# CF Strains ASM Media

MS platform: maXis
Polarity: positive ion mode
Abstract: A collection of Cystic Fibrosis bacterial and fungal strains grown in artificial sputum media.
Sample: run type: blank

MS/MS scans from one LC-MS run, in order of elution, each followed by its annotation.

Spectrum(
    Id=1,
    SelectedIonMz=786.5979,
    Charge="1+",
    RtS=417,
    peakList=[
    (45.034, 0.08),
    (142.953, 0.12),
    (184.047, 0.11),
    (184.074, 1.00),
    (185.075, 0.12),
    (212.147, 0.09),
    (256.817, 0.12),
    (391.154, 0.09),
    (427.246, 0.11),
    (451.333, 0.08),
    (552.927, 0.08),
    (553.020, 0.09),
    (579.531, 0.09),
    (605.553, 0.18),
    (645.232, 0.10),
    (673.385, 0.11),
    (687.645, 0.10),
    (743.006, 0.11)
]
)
[M+H]+ of PC 36:2, C44H84NO8P (rule-based lipid annotation). Sum composition; the individual chains are not resolved.
Assigned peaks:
- m/z 45.034 C2H5O+
- m/z 142.953 C4O4P+
- m/z 451.333 C27H48O3P+
- m/z 605.553 C39H73O4+

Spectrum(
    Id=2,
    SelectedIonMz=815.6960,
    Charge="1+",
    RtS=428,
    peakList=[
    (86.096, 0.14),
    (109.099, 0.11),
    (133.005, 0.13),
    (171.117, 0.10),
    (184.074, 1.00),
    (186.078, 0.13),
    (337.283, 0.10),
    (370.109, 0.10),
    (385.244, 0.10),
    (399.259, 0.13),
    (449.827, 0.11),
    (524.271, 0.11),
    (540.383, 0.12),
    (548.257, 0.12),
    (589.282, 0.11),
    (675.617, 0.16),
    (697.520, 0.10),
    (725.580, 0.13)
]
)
Level 3: SM 42:1;O2 | C47H95N2O6P | [M+H]+. Only the total of carbons and double bonds is known.
Assigned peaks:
- m/z 86.096 C5H12N+
- m/z 133.005 C4H6O3P+
- m/z 171.117 C13H15+
- m/z 337.283 C20H37N2O2+

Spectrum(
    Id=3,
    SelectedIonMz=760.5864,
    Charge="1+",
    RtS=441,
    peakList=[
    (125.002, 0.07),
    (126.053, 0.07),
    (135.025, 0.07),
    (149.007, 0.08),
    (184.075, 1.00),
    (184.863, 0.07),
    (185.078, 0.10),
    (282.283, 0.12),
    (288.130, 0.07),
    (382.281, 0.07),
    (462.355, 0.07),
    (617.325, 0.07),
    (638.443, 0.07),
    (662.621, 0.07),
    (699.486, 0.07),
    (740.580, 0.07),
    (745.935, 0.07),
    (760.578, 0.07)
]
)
Lipid: PC 34:1 (C42H82NO8P, [M+H]+). Only the total of carbons and double bonds is known.

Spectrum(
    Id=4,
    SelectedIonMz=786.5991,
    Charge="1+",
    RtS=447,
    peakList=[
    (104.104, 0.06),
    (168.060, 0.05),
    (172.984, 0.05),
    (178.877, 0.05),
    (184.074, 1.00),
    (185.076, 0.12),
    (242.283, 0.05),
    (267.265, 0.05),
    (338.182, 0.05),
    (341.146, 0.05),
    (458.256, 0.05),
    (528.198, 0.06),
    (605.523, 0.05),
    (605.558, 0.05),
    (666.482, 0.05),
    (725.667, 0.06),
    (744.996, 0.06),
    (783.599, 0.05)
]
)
PC 36:2, C44H84NO8P, [M+H]+; phosphatidylcholine by its class-specific fragments.
Assigned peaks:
- m/z 172.984 C2H6O7P+
- m/z 242.283 C16H36N+
- m/z 605.558 C36H78O4P+

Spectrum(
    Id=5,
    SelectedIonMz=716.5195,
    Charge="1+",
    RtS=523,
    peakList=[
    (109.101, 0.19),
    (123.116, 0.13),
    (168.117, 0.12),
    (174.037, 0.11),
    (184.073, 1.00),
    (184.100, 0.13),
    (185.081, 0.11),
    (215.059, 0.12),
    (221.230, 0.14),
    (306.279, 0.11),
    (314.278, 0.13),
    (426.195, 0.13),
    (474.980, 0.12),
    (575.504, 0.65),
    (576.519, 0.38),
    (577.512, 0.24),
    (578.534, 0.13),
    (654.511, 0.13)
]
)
The ion is C39H75NO8P+. Class: Glycerophospholipids.
Assigned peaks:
- m/z 109.101 C8H13+
- m/z 123.116 C9H15+
- m/z 185.081 C9H13O4+
- m/z 306.279 C20H36NO+
- m/z 575.504 C37H67O4+

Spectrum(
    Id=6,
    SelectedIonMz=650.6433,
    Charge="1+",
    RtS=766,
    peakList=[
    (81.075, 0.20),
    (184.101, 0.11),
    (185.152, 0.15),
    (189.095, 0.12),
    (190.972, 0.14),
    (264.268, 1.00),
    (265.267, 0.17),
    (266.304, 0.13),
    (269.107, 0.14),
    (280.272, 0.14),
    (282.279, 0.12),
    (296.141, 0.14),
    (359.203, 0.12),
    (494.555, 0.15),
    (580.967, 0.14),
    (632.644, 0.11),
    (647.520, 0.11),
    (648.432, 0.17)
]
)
ceramide; Cer 18:1;O2/24:0; C42H83NO3; [M+H]+.
Assigned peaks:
- m/z 264.268 C18H34N+
- m/z 282.279 C18H36NO+

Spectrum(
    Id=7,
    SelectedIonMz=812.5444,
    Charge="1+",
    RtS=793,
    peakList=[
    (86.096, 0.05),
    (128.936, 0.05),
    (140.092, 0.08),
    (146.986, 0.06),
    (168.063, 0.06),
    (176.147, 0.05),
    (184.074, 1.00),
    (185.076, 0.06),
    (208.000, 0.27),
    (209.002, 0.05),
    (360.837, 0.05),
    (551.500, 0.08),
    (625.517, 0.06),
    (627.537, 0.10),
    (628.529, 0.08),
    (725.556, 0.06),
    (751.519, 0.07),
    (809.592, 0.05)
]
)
The ion is C44H79NO10P+. Class: Glycerophospholipids.
Assigned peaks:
- m/z 86.096 C5H12N+
- m/z 208.000 C5H7NO6P+
- m/z 627.537 C41H71O4+
- m/z 628.529 C40H70NO4+

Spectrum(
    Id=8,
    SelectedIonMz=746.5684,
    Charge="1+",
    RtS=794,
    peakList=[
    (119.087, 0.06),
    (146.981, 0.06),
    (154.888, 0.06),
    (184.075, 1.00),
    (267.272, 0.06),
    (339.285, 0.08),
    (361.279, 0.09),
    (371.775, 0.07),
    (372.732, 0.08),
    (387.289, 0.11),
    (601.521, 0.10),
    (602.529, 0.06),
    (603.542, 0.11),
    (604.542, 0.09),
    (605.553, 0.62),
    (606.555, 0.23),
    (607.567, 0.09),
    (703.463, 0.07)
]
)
The ion is C41H81NO8P+. Class: Glycerophospholipids.
Assigned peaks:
- m/z 119.087 C9H11+
- m/z 387.289 C25H39O3+
- m/z 601.521 C39H69O4+
- m/z 602.529 C35H73NO4P+
- m/z 604.542 C35H75NO4P+
- m/z 605.553 C39H73O4+
- m/z 607.567 C39H75O4+
